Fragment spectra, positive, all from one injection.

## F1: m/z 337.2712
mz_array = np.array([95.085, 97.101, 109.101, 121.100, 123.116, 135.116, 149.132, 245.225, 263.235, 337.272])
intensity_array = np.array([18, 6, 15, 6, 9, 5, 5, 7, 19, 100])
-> Composition C21H37O3+; not identified further. Confidence 1.00. Eluted at 21.1 min.
Peaks: 337.272: C21H37O3+ precursor; 263.235: C18H31O+ (loss of C3H6O2); 245.225: C18H29+ (loss of C3H8O3); 149.132: C11H17+; 135.116: C10H15+; 123.116: C9H15+; 121.100: C9H13+; 109.101: C8H13+; 97.101: C7H13+; 95.085: C7H11+

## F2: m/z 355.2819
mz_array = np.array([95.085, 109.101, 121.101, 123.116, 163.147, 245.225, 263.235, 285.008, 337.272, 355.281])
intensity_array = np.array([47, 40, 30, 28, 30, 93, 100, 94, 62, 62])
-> C21H39O4+; most likely C21H38O4 as [M+H]+. No structure assigned. Class: Fatty Acyls. Confidence 0.92. Eluted at 21.2 min.
Peaks: 355.281: C21H39O4+ precursor; 337.272: C21H37O3+ (loss of H2O); 263.235: C18H31O+ (loss of C3H8O3); 245.225: C18H29+; 163.147: C12H19+; 123.116: C9H15+; 121.101: C9H13+; 109.101: C8H13+; 95.085: C7H11+

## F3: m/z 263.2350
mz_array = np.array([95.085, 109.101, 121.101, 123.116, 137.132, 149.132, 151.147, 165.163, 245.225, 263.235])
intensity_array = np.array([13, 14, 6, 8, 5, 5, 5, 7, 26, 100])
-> Composition C18H31O+; not identified further. Class: Fatty Acyls. Possibly formed in the source. Confidence 1.00. Eluted at 21.2 min.
Peaks: 263.235: C18H31O+ precursor; 245.225: C18H29+ (loss of H2O); 165.163: C12H21+ (loss of C6H10O); 151.147: C11H19+; 149.132: C11H17+; 137.132: C10H17+; 123.116: C9H15+; 121.101: C9H13+; 109.101: C8H13+; 95.085: C7H11+

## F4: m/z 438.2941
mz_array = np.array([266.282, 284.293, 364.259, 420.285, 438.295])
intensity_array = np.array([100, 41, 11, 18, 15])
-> Lipid LPE O-16:1 (C21H44NO6P, [M+H]+), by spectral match. The chain is known only by its carbons and double bonds. Class: ether lysophosphatidylethanolamine. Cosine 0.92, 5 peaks. Eluted at 21.7 min.
Peaks: 438.295: C21H45NO6P+ precursor; 420.285: C21H43NO5P+ (loss of H2O); 364.259: C18H39NO4P+ (loss of C3H6O2); 284.293: C18H38NO+; 266.282: C18H36N+

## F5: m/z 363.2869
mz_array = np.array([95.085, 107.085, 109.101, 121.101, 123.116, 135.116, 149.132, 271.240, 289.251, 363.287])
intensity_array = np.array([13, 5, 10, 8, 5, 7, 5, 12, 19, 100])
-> Composition C23H39O3+; not identified further. Class: Glycerolipids. Confidence 1.00. Eluted at 22.8 min.
Peaks: 363.287: C23H39O3+ precursor; 289.251: C20H33O+ (loss of C3H6O2); 271.240: C20H31+ (loss of C3H8O3); 149.132: C11H17+; 135.116: C10H15+; 123.116: C9H15+; 121.101: C9H13+; 109.101: C8H13+; 107.085: C8H11+; 95.085: C7H11+

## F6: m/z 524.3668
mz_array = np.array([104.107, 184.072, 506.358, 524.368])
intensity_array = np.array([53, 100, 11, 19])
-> Lipid: LPC 18:0 (C26H54NO7P, [M+H]+). Eluted at 23.2 min.
Peaks: 524.368: C26H55NO7P+ precursor; 506.358: C26H53NO6P+ (loss of H2O); 184.072: C5H15NO4P+; 104.107: C5H14NO+

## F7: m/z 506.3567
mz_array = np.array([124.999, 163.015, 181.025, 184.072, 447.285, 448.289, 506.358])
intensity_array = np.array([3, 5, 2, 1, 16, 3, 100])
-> Lipid LPC O-18:2 (C26H52NO6P, [M+H]+), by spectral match. Double-bond position and branching are not determined. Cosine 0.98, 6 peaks. Eluted at 23.2 min.
Peaks: 506.358: C26H53NO6P+ precursor; 447.285: C23H44O6P+ (loss of C3H9N); 184.072: C5H15NO4P+; 181.025: C5H10O5P+; 163.015: C5H8O4P+; 124.999: C2H6O4P+

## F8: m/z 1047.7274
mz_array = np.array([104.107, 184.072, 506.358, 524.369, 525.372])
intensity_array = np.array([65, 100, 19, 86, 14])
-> Composition C52H109N2O14P2+; not identified further. Class: Glycerophospholipids. Confidence 0.99. Eluted at 23.2 min.
Peaks: 184.072: C5H15NO4P+; 104.107: C5H14NO+

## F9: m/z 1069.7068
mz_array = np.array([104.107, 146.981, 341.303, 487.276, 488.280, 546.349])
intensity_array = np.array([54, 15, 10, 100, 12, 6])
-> Composition C52H108N2NaO14P2+; not identified further. Class: Glycerophospholipids. Confidence 0.99. Eluted at 23.2 min.
Peaks: 146.981: C2H5NaO4P+; 104.107: C5H14NO+

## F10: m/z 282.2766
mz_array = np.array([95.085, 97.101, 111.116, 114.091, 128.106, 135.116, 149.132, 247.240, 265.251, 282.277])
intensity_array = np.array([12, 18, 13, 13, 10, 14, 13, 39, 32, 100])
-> FA 18:1 amide, C18H35NO, [M+H]+ (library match). Eluted at 23.4 min.
Peaks: 282.277: C18H36NO+ precursor; 265.251: C18H33O+ (loss of NH3); 247.240: C18H31+ (loss of H2O + NH3); 149.132: C11H17+; 135.116: C10H15+; 128.106: C7H14NO+; 114.091: C6H12NO+; 111.116: C8H15+; 97.101: C7H13+; 95.085: C7H11+

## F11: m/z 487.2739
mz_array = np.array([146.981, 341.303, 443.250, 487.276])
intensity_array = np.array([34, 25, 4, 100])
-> C23H45NaO7P+; most likely C23H45O7P as [M+Na]+. No structure assigned. Class: Glycerophospholipids. Confidence 0.90. Eluted at 23.6 min.
Peaks: 487.276: C23H45NaO7P+ precursor; 443.250: C21H41NaO6P+ (loss of C2H4O); 341.303: C21H41O3+; 146.981: C2H5NaO4P+
Structure candidates for C23H45O7P [M+Na]+, most likely first: CCCCCCCCCCCCCCCCCC(=O)OCC(O)COP1(=O)OCCO1 (in silico), p=19%; none of these, p=81%

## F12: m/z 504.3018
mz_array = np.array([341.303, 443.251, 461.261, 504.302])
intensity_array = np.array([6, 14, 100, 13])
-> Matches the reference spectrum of LPE 18:0: C23H48NO7P, ion [M+Na]+. Eluted at 23.8 min.
Peaks: 504.302: C23H48NNaO7P+ precursor; 461.261: C21H43NaO7P+ (loss of C2H5N); 443.251: C21H41NaO6P+ (loss of C2H7NO); 341.303: C21H41O3+

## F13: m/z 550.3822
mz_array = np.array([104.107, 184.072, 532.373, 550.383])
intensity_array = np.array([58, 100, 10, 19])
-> Lipid: LPC 20:1 (C28H56NO7P, [M+H]+). Eluted at 24.1 min.
Peaks: 550.383: C28H57NO7P+ precursor; 532.373: C28H55NO6P+ (loss of H2O); 184.072: C5H15NO4P+; 104.107: C5H14NO+

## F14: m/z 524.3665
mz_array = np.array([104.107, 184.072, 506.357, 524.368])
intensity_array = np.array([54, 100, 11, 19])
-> LPC 18:0, C26H54NO7P, [M+H]+; lysophosphatidylcholine by its class-specific fragments. Branching and the place of the chain on the backbone are not determined. Eluted at 24.3 min.
Peaks: 524.368: C26H55NO7P+ precursor; 506.357: C26H53NO6P+ (loss of H2O); 184.072: C5H15NO4P+; 104.107: C5H14NO+

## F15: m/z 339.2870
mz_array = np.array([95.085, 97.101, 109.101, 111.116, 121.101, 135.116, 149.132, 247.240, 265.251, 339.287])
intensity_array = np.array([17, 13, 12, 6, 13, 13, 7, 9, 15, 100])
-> Composition C21H39O3+; not identified further. Confidence 1.00. Eluted at 24.3 min.
Peaks: 339.287: C21H39O3+ precursor; 265.251: C18H33O+ (loss of C3H6O2); 247.240: C18H31+ (loss of C3H8O3); 149.132: C11H17+; 135.116: C10H15+; 121.101: C9H13+; 111.116: C8H15+; 109.101: C8H13+; 97.101: C7H13+; 95.085: C7H11+

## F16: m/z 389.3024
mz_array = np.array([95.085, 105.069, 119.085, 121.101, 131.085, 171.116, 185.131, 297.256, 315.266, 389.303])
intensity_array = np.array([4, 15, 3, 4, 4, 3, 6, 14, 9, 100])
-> Composition C25H41O3+; not identified further. Confidence 1.00. Eluted at 24.4 min.
Peaks: 389.303: C25H41O3+ precursor; 315.266: C22H35O+ (loss of C3H6O2); 297.256: C22H33+ (loss of C3H8O3); 185.131: C14H17+; 171.116: C13H15+; 131.085: C10H11+; 121.101: C9H13+; 119.085: C9H11+; 105.069: C8H9+; 95.085: C7H11+

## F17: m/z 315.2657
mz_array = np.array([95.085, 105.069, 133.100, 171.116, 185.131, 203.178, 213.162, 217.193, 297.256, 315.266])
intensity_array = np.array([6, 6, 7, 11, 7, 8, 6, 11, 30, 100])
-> Composition C22H35O+; not identified further. Confidence 1.00. Eluted at 24.4 min.
Peaks: 315.266: C22H35O+ precursor; 297.256: C22H33+ (loss of H2O); 217.193: C16H25+ (loss of C6H10O); 213.162: C16H21+; 203.178: C15H23+; 185.131: C14H17+; 171.116: C13H15+; 133.100: C10H13+; 105.069: C8H9+; 95.085: C7H11+

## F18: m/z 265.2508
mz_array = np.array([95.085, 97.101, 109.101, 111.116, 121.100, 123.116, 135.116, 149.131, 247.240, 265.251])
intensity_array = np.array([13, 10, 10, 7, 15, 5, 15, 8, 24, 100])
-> Composition C18H33O+; not identified further. Class: Fatty Acyls. Confidence 1.00. Eluted at 24.7 min.
Peaks: 265.251: C18H33O+ precursor; 247.240: C18H31+ (loss of H2O); 149.131: C11H17+; 135.116: C10H15+; 123.116: C9H15+; 121.100: C9H13+; 111.116: C8H15+; 109.101: C8H13+; 97.101: C7H13+; 95.085: C7H11+

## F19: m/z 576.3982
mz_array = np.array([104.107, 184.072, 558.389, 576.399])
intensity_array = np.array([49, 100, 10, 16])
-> Fragments are those of a lysophosphatidylcholine. Mass fits LPC 22:2, C30H58NO7P, as [M+H]+. Eluted at 25.1 min.
Peaks: 576.399: C30H59NO7P+ precursor; 558.389: C30H57NO6P+ (loss of H2O); 184.072: C5H15NO4P+; 104.107: C5H14NO+

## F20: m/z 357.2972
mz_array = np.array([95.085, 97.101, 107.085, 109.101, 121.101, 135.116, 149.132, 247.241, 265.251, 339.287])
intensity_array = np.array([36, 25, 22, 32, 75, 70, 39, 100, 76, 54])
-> Lipid MG 18:1 (C21H40O4, [M+H]+), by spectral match. Belongs to monoacylglycerol. Eluted at 25.3 min.
Peaks: 339.287: C21H39O3+ (loss of H2O); 265.251: C18H33O+ (loss of C3H8O3); 247.241: C18H31+; 149.132: C11H17+; 135.116: C10H15+; 121.101: C9H13+; 109.101: C8H13+; 107.085: C8H11+; 97.101: C7H13+; 95.085: C7H11+

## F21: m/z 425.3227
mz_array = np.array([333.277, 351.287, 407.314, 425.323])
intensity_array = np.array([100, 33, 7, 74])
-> C25H45O5+; most likely C25H44O5 as [M+H]+. No structure assigned. Class: Fatty Acyls. Confidence 0.97. Eluted at 25.4 min.
Peaks: 425.323: C25H45O5+ precursor; 407.314: C25H43O4+ (loss of H2O); 351.287: C22H39O3+ (loss of C3H6O2); 333.277: C22H37O2+ (loss of C3H8O3)
Structure candidates for C25H44O5 [M+H]+, most likely first: CCCCCc1oc(CCCCCCCCCCC(=O)OCC(O)CO)c(C)c1C (in silico), p=16%; CCCCCc1oc(CCCCCCCCCCC(=O)OC(CO)CO)c(C)c1C (in silico), p=5%; none of these, p=79%

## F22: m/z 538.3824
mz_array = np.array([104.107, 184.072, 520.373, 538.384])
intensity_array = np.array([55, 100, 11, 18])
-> Lipid: LPC 19:0 (C27H56NO7P, [M+H]+). Eluted at 25.8 min.
Peaks: 538.384: C27H57NO7P+ precursor; 520.373: C27H55NO6P+ (loss of H2O); 184.072: C5H15NO4P+; 104.107: C5H14NO+

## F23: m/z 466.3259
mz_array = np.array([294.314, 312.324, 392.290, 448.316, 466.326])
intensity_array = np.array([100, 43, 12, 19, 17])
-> C23H49NO6P+; most likely C23H48NO6P as [M+H]+. No structure assigned. Confidence 0.98. Eluted at 25.9 min.
Peaks: 466.326: C23H49NO6P+ precursor; 448.316: C23H47NO5P+ (loss of H2O); 392.290: C20H43NO4P+ (loss of C3H6O2); 312.324: C20H42NO+; 294.314: C20H40N+

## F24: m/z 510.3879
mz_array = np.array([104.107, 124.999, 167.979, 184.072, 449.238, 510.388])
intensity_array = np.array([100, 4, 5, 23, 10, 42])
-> LPC O-18:0, C26H56NO6P, [M+H]+ (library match). Class: ether lysophosphatidylcholine. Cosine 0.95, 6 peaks. Eluted at 25.9 min.
Peaks: 510.388: C26H57NO6P+ precursor; 184.072: C5H15NO4P+; 124.999: C2H6O4P+; 104.107: C5H14NO+

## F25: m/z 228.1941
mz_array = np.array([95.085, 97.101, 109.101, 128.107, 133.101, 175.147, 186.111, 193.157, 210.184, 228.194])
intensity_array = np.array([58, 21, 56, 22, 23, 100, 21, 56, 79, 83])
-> Composition C13H26NO2+; not identified further. Class: Fatty Acyls. Confidence 1.00. Eluted at 26.0 min.
Peaks: 228.194: C13H26NO2+ precursor; 210.184: C13H24NO+ (loss of H2O); 193.157: C13H21O+ (loss of H2O + NH3); 175.147: C13H19+ (loss of 2 H2O + NH3); 133.101: C10H13+ (loss of C3H13NO2); 128.107: C7H14NO+; 109.101: C8H13+; 97.101: C7H13+; 95.085: C7H11+

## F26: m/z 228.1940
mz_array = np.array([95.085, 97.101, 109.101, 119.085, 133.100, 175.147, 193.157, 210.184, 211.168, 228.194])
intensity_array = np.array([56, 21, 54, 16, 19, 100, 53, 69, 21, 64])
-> Composition C13H26NO2+; not identified further. Class: Fatty Acyls. Confidence 1.00. Eluted at 27.2 min.
Peaks: 228.194: C13H26NO2+ precursor; 211.168: C13H23O2+ (loss of NH3); 210.184: C13H24NO+ (loss of H2O); 193.157: C13H21O+ (loss of H2O + NH3); 175.147: C13H19+ (loss of 2 H2O + NH3); 133.100: C10H13+ (loss of C3H13NO2); 119.085: C9H11+; 109.101: C8H13+; 97.101: C7H13+; 95.085: C7H11+

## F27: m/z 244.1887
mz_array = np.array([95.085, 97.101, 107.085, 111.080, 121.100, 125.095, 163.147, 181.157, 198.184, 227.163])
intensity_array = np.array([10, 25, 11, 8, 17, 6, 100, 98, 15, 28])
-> Composition C13H26NO3+; not identified further. Confidence 1.00. Eluted at 27.3 min.
Peaks: 227.163: C13H23O3+ (loss of NH3); 198.184: C12H24NO+ (loss of CH2O2); 181.157: C12H21O+ (loss of CH5NO2); 163.147: C12H19+ (loss of CH7NO3); 125.095: C8H13O+; 121.100: C9H13+; 111.080: C7H11O+; 107.085: C8H11+; 97.101: C7H13+; 95.085: C7H11+

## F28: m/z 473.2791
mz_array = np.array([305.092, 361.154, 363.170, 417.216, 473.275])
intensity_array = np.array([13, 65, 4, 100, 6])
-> C28H42O4P+; most likely C28H41O4P as [M+H]+. No structure assigned. Class: Organic phosphoric acids and derivatives. Confidence 0.92. Eluted at 28.0 min.
Peaks: 473.275: C28H42O4P+ precursor; 417.216: C24H34O4P+ (loss of C4H8); 363.170: C20H28O4P+; 361.154: C20H26O4P+; 305.092: C16H18O4P+
Structure candidates for C28H41O4P [M+H]+, most likely first: CC(C)(C)c1cc2c(c(C(C)(C)C)c1)OP(=O)(O)Oc1c-2cc(C(C)(C)C)cc1C(C)(C)C, p=49%; CCCc1cc2c(c(C(C)(C)C)c1)OP(=O)(O)Oc1c(cc(CCC)cc1C(C)(C)C)CC2, p=3%; none of these, p=48%

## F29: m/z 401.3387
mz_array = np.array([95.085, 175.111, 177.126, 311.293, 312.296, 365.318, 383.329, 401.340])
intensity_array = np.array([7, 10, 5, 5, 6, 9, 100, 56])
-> Composition C27H45O2+; not identified further. Confidence 1.00. Eluted at 28.1 min.
Peaks: 401.340: C27H45O2+ precursor; 383.329: C27H43O+ (loss of H2O); 365.318: C27H41+ (loss of 2 H2O); 311.293: C20H39O2+ (loss of C7H6); 177.126: C12H17O+; 175.111: C12H15O+; 95.085: C7H11+

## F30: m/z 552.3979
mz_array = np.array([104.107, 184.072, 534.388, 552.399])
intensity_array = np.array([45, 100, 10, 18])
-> Fragments are those of a lysophosphatidylcholine. Mass fits LPC 20:0, C28H58NO7P, as [M+H]+. Branching and the place of the chain on the backbone are not determined. Eluted at 28.6 min.
Peaks: 552.399: C28H59NO7P+ precursor; 534.388: C28H57NO6P+ (loss of H2O); 184.072: C5H15NO4P+; 104.107: C5H14NO+

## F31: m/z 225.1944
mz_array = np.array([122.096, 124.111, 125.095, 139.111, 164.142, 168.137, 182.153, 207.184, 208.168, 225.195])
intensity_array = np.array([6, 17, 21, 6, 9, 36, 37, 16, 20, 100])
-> C13H25N2O+; most likely C13H24N2O as [M+H]+. No structure assigned. Confidence 0.79. Eluted at 28.8 min.
Peaks: 225.195: C13H25N2O+ precursor; 208.168: C13H22NO+ (loss of NH3); 207.184: C13H23N2+ (loss of H2O); 182.153: C11H20NO+ (loss of C2H5N); 168.137: C10H18NO+ (loss of C3H7N); 164.142: C11H18N+ (loss of C2H7NO); 139.111: C9H15O+ (loss of C4H10N2); 125.095: C8H13O+; 124.111: C8H14N+; 122.096: C8H12N+

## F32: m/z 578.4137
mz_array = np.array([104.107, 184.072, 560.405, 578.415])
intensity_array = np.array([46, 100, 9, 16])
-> Level 3: LPC 22:1 | C30H60NO7P | [M+H]+. Eluted at 29.1 min.
Peaks: 578.415: C30H61NO7P+ precursor; 560.405: C30H59NO6P+ (loss of H2O); 184.072: C5H15NO4P+; 104.107: C5H14NO+

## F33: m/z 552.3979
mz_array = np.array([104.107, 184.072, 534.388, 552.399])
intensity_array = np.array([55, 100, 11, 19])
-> Lipid: LPC 20:0 (C28H58NO7P, [M+H]+). Eluted at 29.6 min.
Peaks: 552.399: C28H59NO7P+ precursor; 534.388: C28H57NO6P+ (loss of H2O); 184.072: C5H15NO4P+; 104.107: C5H14NO+

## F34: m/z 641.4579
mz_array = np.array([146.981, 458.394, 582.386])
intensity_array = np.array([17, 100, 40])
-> C33H67N2NaO6P+; most likely C33H67N2O6P as [M+Na]+. No structure assigned. Class: Sphingolipids. Confidence 0.98. Eluted at 29.9 min.
Peaks: 582.386: C30H58NNaO6P+ (loss of C3H9N); 458.394: C28H53NNaO2+; 146.981: C2H5NaO4P+

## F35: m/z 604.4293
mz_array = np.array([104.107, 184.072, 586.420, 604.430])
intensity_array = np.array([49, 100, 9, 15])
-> [M+H]+ of LPC 24:2, C32H62NO7P (rule-based lipid annotation). The chain is known only by its carbons and double bonds. Eluted at 30.6 min.
Peaks: 604.430: C32H63NO7P+ precursor; 586.420: C32H61NO6P+ (loss of H2O); 184.072: C5H15NO4P+; 104.107: C5H14NO+

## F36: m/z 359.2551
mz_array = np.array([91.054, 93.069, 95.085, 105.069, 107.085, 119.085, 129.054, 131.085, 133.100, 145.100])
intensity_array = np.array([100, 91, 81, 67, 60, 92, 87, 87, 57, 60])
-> Composition C23H35O3+; not identified further. Confidence 1.00. Eluted at 31.1 min.
Peaks: 145.100: C11H13+; 133.100: C10H13+; 131.085: C10H11+; 129.054: C6H9O3+; 119.085: C9H11+; 107.085: C8H11+; 105.069: C8H9+; 95.085: C7H11+; 93.069: C7H9+; 91.054: C7H7+

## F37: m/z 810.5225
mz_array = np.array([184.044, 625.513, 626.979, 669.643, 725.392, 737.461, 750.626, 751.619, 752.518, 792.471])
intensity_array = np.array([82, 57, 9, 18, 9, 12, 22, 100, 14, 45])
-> [M+H]+ of PS 38:5, C44H76NO10P (rule-based lipid annotation). Eluted at 31.4 min.
Peaks: 752.518: C42H75NO8P+ (loss of C2H2O2); 737.461: C40H68NO9P+•; 184.044: C4H10NO7+

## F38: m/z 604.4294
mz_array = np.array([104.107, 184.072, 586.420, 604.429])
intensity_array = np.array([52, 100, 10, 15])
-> Fragments are those of a lysophosphatidylcholine. Mass fits LPC 24:2, C32H62NO7P, as [M+H]+. Eluted at 31.6 min.
Peaks: 604.429: C32H63NO7P+ precursor; 586.420: C32H61NO6P+ (loss of H2O); 184.072: C5H15NO4P+; 104.107: C5H14NO+

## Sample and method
Organism or sample type: Mus musculus
Preparation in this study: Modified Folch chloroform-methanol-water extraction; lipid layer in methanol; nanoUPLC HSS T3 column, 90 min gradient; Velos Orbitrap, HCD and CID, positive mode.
Strain: C57BL/6J
Material: lung
Method: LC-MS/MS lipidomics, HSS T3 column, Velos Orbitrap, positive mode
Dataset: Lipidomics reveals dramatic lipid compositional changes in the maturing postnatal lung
